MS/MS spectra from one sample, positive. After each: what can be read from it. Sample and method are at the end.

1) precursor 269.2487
269.2473 100 (C17H33O2+ (precursor))
233.2282 96 (C17H29+ (2 H2O lost))
121.1022 94 (C9H13+)
95.0858 79 (C7H11+)
135.1181 74 (C10H15+)
81.0701 55 (C6H9+)
109.1017 53 (C8H13+)
149.1332 45
234.2294 43
151.1501 37
87.0448 36 (C4H7O2+)
137.1352 35
101.0593 33 (C5H9O2+)
251.2372 31 (C17H31O+ (H2O lost))
252.2353 23
93.0699 20 (C7H9+)
193.1981 20
97.0658 19 (C6H9O+)
125.1364 13
79.0559 11
107.0866 11 (C8H11+)
150.1334 11
139.1127 11 (C9H15O+)
122.1055 10
205.1977 10
177.1651 10
80.0651 8
136.1191 8
222.2220 8
98.0639 8
225.2228 8 (C15H29O+ (C2H4O lost))
83.0843 8
85.0643 8 (C5H9O+)
97.1009 7 (C7H13+)
182.1606 7
111.1165 7 (C8H15+)
-> Composition C17H33O2+; not identified further. Observed at 352 s.

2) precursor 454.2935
313.2743 100 (C19H37O3+)
454.2932 49 (C21H45NO7P+ (precursor))
314.2768 20
436.2824 19 (C21H43NO6P+ (H2O lost))
282.2784 11
393.2400 9 (C19H38O6P+ (C2H7NO lost))
216.0662 6
315.2808 3
437.2863 3
-> Level 3: LPE 16:0 | C21H44NO7P | [M+H]+. Observed at 349 s.

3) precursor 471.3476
425.3425 100 (C29H45O2+ (CH2O2 lost))
471.3466 69
189.1643 43 (C14H21+)
453.3364 41 (C30H45O3+ (H2O lost))
187.1486 38 (C14H19+)
407.3303 36
247.1691 36 (C16H23O2+)
426.3445 25
201.1650 21 (C15H21+)
167.1081 20 (C10H15O2+)
468.3429 19
235.1717 19
469.3416 19
119.0862 19 (C9H11+)
210.1867 18
155.0115 18
454.3406 17
229.1963 16 (C17H25+)
455.3531 16
173.1328 15 (C13H17+)
175.1483 15 (C13H19+)
251.2016 14 (C16H27O2+)
163.1508 13
329.2464 13
215.1774 13
133.1015 12 (C10H13+)
256.1908 12
203.1801 12 (C15H23+)
205.1568 12
181.1219 12
408.3358 12
237.1855 12 (C15H25O2+)
440.3479 12
231.1714 11
435.3236 11
219.1753 11 (C15H23O+)
-> Composition C30H47O4+; not identified further. Observed at 353 s.
Chance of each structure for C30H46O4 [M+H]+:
8% Gypsogenin, CC1(C)CCC2(C(=O)O)CCC3(C)C(=CCC4C5(C)CCC(O)C(C)(C=O)C5CCC43C)C2C1
4% C=C(C)C1CCC2(C)C(CC=C3C4C(C)C(C)CCC4(C(=O)O)CCC32C)C1(C)CCC(=O)O
3% Koetjapic acid, C=C(C)C1CCC2(C)C(CC=C3C4CC(C)(C(=O)O)CCC4(C)CCC32C)C1(C)CCC(=O)O
85% not listed

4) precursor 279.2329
279.2315 100 (C18H31O2+ (precursor))
95.0854 49 (C7H11+)
81.0711 48 (C6H9+)
195.1394 27 (C12H19O2+ (C6H12 lost))
109.1021 22 (C8H13+)
137.1321 17 (C10H17+)
93.0691 15
123.1164 15 (C9H15+)
209.1516 14
177.1271 14 (C12H17O+)
181.1222 13 (C11H17O2+ (C7H14 lost))
191.1410 13
261.2201 12
243.2165 10
111.0800 10 (C7H11O+)
167.1064 9 (C10H15O2+)
163.1049 8
147.1192 7
221.1553 6 (C14H21O2+ (C4H10 lost))
179.1919 6
105.0719 5
174.1388 5
125.1283 5
151.1110 5
165.1249 5
205.0976 5
131.0876 5
151.1474 5
164.1450 5
233.2264 5 (C17H29+ (CH2O2 lost))
135.1184 5
148.1174 5
216.1224 5
141.0828 4
277.2147 4
107.0891 4
-> Composition C18H31O2+; not identified further. Observed at 348 s.

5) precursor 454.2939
313.2749 100 (C19H37O3+)
454.2936 62 (C21H45NO7P+ (precursor))
436.2851 24 (C21H43NO6P+ (H2O lost))
314.2784 22
282.2806 10 (C18H36NO+)
393.2426 9 (C19H38O6P+ (C2H7NO lost))
437.2872 6
216.0642 6 (C5H15NO6P+)
315.2814 3
-> LPE 16:0, C21H44NO7P, [M+H]+; lysophosphatidylethanolamine by its class-specific fragments. The spectrum gives chain length, not branching or attachment site. Observed at 350 s.

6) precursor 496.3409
496.3398 100 (C24H51NO7P+ (precursor))
184.0748 60 (C5H15NO4P+)
104.1087 21
133.0850 10
229.0466 8
185.0762 7
417.2513 6
124.9962 6
478.3217 5
255.1449 5
477.3107 5
98.9843 4 (H4O4P+)
494.3194 4
152.0721 4 (C8H10NO2+)
155.0072 4
375.2211 4
476.3237 4
86.0606 3 (C4H8NO+)
86.0959 3 (C5H12N+)
126.0309 3
437.2499 3
197.0622 3
435.2291 3
185.0502 3
161.1329 3 (C12H17+)
301.2679 3
245.0680 3
173.1439 2
188.1047 2
263.1526 2
89.0564 2
230.0573 2
234.1916 2
247.0616 2
224.0943 2
408.0689 2
-> Fragments are those of a lysophosphatidylcholine. Mass fits LPC 16:0, C24H50NO7P, as [M+H]+. Observed at 353 s.

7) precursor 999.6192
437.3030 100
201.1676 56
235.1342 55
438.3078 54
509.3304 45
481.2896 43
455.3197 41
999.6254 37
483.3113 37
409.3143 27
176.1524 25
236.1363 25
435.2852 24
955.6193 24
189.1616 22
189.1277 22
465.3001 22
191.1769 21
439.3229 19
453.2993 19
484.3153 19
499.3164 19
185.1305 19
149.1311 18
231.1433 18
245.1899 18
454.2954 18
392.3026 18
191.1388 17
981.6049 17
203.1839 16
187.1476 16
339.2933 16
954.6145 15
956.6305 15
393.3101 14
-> No annotation. Observed at 344 s.

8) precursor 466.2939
325.2749 100 (C20H37O3+)
466.2974 34 (C22H45NO7P+ (precursor))
228.1982 23
326.2781 23
238.1795 23
369.2734 22
210.1858 19 (C13H24NO+)
440.3509 18
256.1915 14 (C14H26NO3+)
448.2895 14
216.0660 11
189.0853 10
294.2739 10
327.2775 8
121.1024 8 (C9H13+)
313.2732 8
355.2640 7
86.0966 7
405.2429 7 (C20H38O6P+ (C2H7NO lost))
419.1792 6
451.3249 6
133.1039 6
231.1768 6
239.1862 6
177.0905 6
232.1872 6
154.1632 5
442.1951 5
107.0859 5 (C8H11+)
125.0961 5 (C8H13O+)
178.9857 5
459.1635 5
423.3262 5
159.1019 5 (C8H15O3+)
320.2962 5 (C21H38NO+)
155.0101 5 (C3H8O5P+)
-> Level 3: LPE 17:1 | C22H44NO7P | [M+H]+. The chain is known only by its carbons and double bonds. Observed at 345 s.

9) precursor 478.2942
337.2747 100 (C21H37O3+)
476.3124 51
338.2803 16
478.3003 11 (C23H45NO7P+ (precursor))
377.2433 6
306.2889 4
339.2895 4 (C21H39O3+)
175.1494 4 (C13H19+)
378.2468 4
97.0995 4
165.0944 4
-> lysophosphatidylethanolamine; LPE 18:2; C23H44NO7P; [M+H]+. The chain is known only by its carbons and double bonds. Observed at 334 s.

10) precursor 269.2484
109.1012 100 (C8H13+)
121.1019 97 (C9H13+)
269.2480 95 (C17H33O2+ (precursor))
81.0709 85 (C6H9+)
95.0858 85 (C7H11+)
149.1343 71
233.2224 64
151.1505 54
87.0443 48 (C4H7O2+)
137.1325 47 (C10H17+)
135.1188 40
83.0866 33 (C6H11+)
97.1010 33 (C7H13+)
251.2366 31
136.1238 22
123.1186 22
101.0590 20
165.1647 19 (C12H21+)
191.1776 19
85.0644 16 (C5H9O+)
107.0866 14 (C8H11+)
110.1061 13
193.1981 13
98.0924 12
79.0542 11 (C6H7+)
179.1747 11
177.1660 11
207.1709 11
102.0738 10
85.0991 9
111.0831 9
91.0566 9
207.2190 9
107.1035 9
121.0760 9
122.1067 9
-> Composition C17H33O2+; not identified further. Observed at 350 s.

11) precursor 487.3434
313.2742 100 (C19H37O3+)
469.3351 29 (C30H45O4+ (H2O lost))
423.3242 23
401.1718 20
487.3439 18 (C30H47O5+ (precursor))
391.2551 15
441.3408 13
440.3478 12
442.1924 12
83.0862 11 (C6H11+)
468.3446 11
485.3094 11
201.1634 10
145.1000 10
419.1918 10
126.1012 9
256.1877 9
485.2428 9
314.2764 9
427.2362 9
470.3324 9
199.1821 8
438.2008 8
121.1062 8
188.1548 8
370.2734 8
460.2044 7
401.0986 7
109.1038 7
187.1450 7
247.1681 7
446.2874 7
249.1535 7
137.1332 6 (C10H17+)
203.1415 6
385.2225 6
-> Composition C30H47O5+; not identified further. Observed at 344 s.
Chance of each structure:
22% Quillaic acid, CC1(C)CCC2(C(=O)O)C(O)CC3(C)C(=CCC4C5(C)CCC(O)C(C)(C=O)C5CCC43C)C2C1 as [M+H]+
8% actinidic acid, C=C1CCC2(C(=O)O)CCC3(C)C(=CCC4C5(C)CC(O)C(O)C(C)(CO)C5CCC43C)C2C1C as [M+H]+
6% 1,2,3,19-Tetrahydroxyurs-12-en-28-oic acid, CC1CCC2(C(=O)O)CCC3(C)C(=CCC4C5(C)C(O)C(O)C(O)C(C)(C)C5CCC43C)C2C1(C)O as [M+H-H2O]+
64% not listed

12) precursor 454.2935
313.2745 100 (C19H37O3+)
454.2931 53 (C21H45NO7P+ (precursor))
314.2783 20
436.2826 19 (C21H43NO6P+ (H2O lost))
282.2802 11 (C18H36NO+)
393.2404 8 (C19H38O6P+ (C2H7NO lost))
216.0635 6 (C5H15NO6P+)
437.2844 4
-> LPE 16:0, C21H44NO7P, [M+H]+; lysophosphatidylethanolamine by its class-specific fragments. Observed at 349 s.

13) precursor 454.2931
313.2746 100 (C19H37O3+)
454.2929 43 (C21H45NO7P+ (precursor))
314.2781 19
436.2818 16
282.2808 11 (C18H36NO+)
393.2422 6 (C19H38O6P+ (C2H7NO lost))
437.2847 4
216.0648 3
315.2807 3
-> Lipid: LPE 16:0 (C21H44NO7P, [M+H]+). Branching and the place of the chain on the backbone are not determined. Observed at 351 s.

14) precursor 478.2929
199.1699 100 (C12H23O2+)
337.2725 32
478.2932 19 (C23H45NO7P+ (precursor))
200.1763 8
338.2816 6 (C17H41NO3P+)
460.2834 5 (C23H43NO6P+ (H2O lost))
216.0653 4
306.2809 3
133.0876 3
-> [M+H]+ of LPE 18:2, C23H44NO7P (rule-based lipid annotation). Double-bond position and branching are not determined. Observed at 338 s.

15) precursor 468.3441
468.3442 100 (C25H46N3O5+ (precursor))
210.1856 61 (C13H24NO+)
228.1961 59 (C13H26NO2+)
369.2742 56
440.3506 56 (C24H46N3O4+ (CO lost))
238.1819 43 (C14H24NO2+)
125.0969 34 (C8H13O+)
86.0972 32
231.1698 30
256.1919 23 (C14H26NO3+)
325.2744 22 (C20H37O3+)
441.3562 17
239.1806 14 (C18H23+)
370.2795 12
142.1245 11
189.0888 11
326.2734 11 (C22H34N2+•)
466.2880 11
453.2979 10
355.2570 9
185.1609 9
257.1965 9
145.1073 9
155.0128 9
351.2722 9
379.2967 9
211.1892 8
299.2385 8
313.2771 8
327.2668 8 (C18H35N2O3+)
190.0692 8
323.2737 7
97.1011 7 (C7H13+)
192.1812 7
253.2278 6 (C15H29N2O+)
149.0935 6
-> Tentative: Xefoampeptide D (C25H45N3O5, [M+H]+), CCCCC1CC(=O)NC(CC(C)C)C(=O)NC(CC(C)C)C(=O)NC(C(C)(C)C)C(=O)O1, or a close isomer. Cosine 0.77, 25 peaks. Observed at 349 s.

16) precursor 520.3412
520.3387 100 (C26H51NO7P+ (precursor))
184.0738 47 (C5H15NO4P+)
517.2997 25
104.1076 17 (C5H14NO+)
518.3011 12
185.0766 4
86.0973 4 (C5H12N+)
125.0007 3 (C2H6O4P+)
199.1741 3
502.3339 3
503.3295 3
459.2928 2
258.1097 2
-> Lipid: LPC 18:2 (C26H50NO7P, [M+H]+). Observed at 342 s.

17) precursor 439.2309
439.2302 100 (C21H36NaO8+ (precursor))
379.2114 22 (C19H32NaO6+ (C2H4O2 lost))
437.2477 11
319.1879 7 (C17H28NaO4+)
177.1637 5 (C13H21+)
201.1645 2 (C15H21+)
237.1857 2 (C15H25O2+)
380.2185 2
377.2271 2
121.1008 2 (C9H13+)
107.0879 2
259.1689 2 (C15H24NaO2+)
87.0528 2
381.2126 2
149.1326 2 (C11H17+)
93.0698 2 (C7H9+)
135.1140 1
123.1199 1
196.1821 1
99.0817 1 (C6H11O+)
109.1036 1
133.1025 1 (C10H13+)
95.0864 1 (C7H11+)
423.3289 1
437.3390 1
378.2286 1
221.9984 1
317.2145 1
189.0824 1
229.2206 1
239.1912 1
320.1959 1
162.0743 1
421.3172 1
191.1791 1
80.0564 1
-> Ion C21H36NaO8+, likely [M+Na]+ of C21H36O8; structure open. Observed at 345 s.

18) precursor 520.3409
520.3406 100 (C26H51NO7P+ (precursor))
184.0743 52 (C5H15NO4P+)
104.1081 20 (C5H14NO+)
517.2996 18
518.2999 15
199.1699 8 (C12H23O2+)
125.0002 5 (C2H6O4P+)
86.0960 3 (C5H12N+)
502.3296 3 (C26H49NO6P+ (H2O lost))
352.2919 2
201.1650 2
185.0722 2
166.0626 2
203.1760 2
337.2772 2
-> Fragments are those of a lysophosphatidylcholine. Mass fits LPC 18:2, C26H50NO7P, as [M+H]+. Double-bond position and branching are not determined. Observed at 342 s.

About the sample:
Sample origin: Homo sapiens
Instrument: maXis impact HD
Sample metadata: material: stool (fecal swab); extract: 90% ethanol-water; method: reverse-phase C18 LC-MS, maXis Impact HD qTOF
Data set: American Gut Phase 1 - Metabolomics
Repository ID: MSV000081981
